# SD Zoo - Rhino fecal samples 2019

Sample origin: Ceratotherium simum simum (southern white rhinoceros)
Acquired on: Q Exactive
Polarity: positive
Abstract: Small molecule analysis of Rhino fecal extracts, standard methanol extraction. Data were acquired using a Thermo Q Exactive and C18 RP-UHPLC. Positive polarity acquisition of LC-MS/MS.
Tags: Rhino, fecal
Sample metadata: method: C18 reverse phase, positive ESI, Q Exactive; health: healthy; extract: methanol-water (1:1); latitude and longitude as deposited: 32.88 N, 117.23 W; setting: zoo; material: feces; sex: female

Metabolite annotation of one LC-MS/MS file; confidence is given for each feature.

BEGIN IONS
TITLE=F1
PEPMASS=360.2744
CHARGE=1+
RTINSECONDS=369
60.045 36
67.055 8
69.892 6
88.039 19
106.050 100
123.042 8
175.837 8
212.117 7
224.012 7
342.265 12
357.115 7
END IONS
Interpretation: C19H38NO5+; most likely C19H37NO5 as [M+H]+. No structure assigned. Class: Carboxylic acids and derivatives.
Chance of each structure for C19H37NO5 [M+H]+: O=C(CCCCCCCCCCCCCCCO)NC(CO)C(=O)O (in silico): 10%; 3-hydroxyhexadecanoyl serine, CCCCCCCCCCCCCC(O)CC(=O)NC(CO)C(=O)O (in silico): 4%; other: 86%

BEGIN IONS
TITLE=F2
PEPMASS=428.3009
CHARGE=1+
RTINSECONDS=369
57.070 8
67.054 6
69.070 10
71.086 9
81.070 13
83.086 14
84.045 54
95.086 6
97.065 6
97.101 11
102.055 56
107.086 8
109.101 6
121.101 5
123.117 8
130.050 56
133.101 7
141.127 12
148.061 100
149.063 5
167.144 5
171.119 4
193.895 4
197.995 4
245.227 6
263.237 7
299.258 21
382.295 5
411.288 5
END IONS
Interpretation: C23H42NO6+; most likely C23H41NO6 as [M+H]+. No structure assigned.

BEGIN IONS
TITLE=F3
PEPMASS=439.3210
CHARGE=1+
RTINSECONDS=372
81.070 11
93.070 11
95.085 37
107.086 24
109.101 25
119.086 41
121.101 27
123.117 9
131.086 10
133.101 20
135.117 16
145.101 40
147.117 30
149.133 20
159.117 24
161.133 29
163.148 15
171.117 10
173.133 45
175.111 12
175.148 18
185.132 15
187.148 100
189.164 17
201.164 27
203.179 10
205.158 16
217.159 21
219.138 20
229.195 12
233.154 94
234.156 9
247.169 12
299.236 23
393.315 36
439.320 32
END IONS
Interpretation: Assigned ions: 187.148 C14H19+, 173.133 C13H17+, 145.101 C11H13+, 119.086 C9H11+. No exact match. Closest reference: a known compound, CC(=CCCC(C)C1CCC2(C)C3=CCC4C(C)(C)C(=O)CCC4(C)C3CCC12C)C(=O)O ([M+H-H2O]+ 437.3414), shifted by +1.9793 (+O -CH2). Ion formula C29H43O3+. The formula is firmer than the structure.

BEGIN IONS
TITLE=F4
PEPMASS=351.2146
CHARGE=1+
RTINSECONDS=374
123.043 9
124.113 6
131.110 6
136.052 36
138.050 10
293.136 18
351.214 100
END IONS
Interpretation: Unassigned.

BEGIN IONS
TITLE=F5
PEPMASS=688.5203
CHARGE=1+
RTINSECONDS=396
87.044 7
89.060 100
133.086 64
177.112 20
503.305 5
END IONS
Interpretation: Peaks explained: 177.112 C8H17O4+, 133.086 C6H13O3+, 89.060 C4H9O2+, 87.044 C4H7O2+. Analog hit: Polidocanol | CCCCCCCCCCCCOCCOCCOCCOCCOCCOCCOCCOCCOCCO | [M+NH4]+ | delta +88.0524 | +C4H8O2. Likely C34H70O12, observed as [M+NH4]+. The link is tentative.

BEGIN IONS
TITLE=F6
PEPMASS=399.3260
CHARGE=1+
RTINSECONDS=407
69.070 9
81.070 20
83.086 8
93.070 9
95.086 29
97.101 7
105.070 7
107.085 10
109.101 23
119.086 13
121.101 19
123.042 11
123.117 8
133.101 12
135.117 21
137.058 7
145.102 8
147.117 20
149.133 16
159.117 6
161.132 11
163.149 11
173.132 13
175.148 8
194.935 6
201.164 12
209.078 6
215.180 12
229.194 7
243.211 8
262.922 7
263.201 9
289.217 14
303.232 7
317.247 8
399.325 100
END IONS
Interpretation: Main product ions: 147.117 C11H15+, 135.117 C10H15+, 121.101 C9H13+, 109.101 C8H13+, 95.086 C7H11+, 81.070 C6H9+. Ion formula C27H43O2+; adduct and structure open. Possibly formed in the source.

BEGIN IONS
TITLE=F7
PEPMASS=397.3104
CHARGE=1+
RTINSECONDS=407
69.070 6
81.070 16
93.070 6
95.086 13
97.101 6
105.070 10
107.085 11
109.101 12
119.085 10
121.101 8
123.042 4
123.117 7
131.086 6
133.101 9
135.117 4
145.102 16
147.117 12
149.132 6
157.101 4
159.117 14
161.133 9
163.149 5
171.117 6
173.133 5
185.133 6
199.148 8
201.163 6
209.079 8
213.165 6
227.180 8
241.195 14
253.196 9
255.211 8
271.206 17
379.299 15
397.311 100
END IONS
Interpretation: Peaks explained: 271.206 C19H27O+, 145.102 C11H13+, 81.070 C6H9+. Ion formula C27H41O2+; adduct and structure open.

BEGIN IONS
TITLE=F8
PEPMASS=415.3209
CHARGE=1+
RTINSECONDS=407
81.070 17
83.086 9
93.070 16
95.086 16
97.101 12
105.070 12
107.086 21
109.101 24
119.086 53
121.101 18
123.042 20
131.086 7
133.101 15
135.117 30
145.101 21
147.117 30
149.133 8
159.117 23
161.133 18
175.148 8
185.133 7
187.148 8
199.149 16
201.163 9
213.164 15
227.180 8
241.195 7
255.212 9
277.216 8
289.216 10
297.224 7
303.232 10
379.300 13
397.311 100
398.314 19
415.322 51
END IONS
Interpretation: Ion formula C27H43O3+; adduct and structure open. Class: Steroids and steroid derivatives.
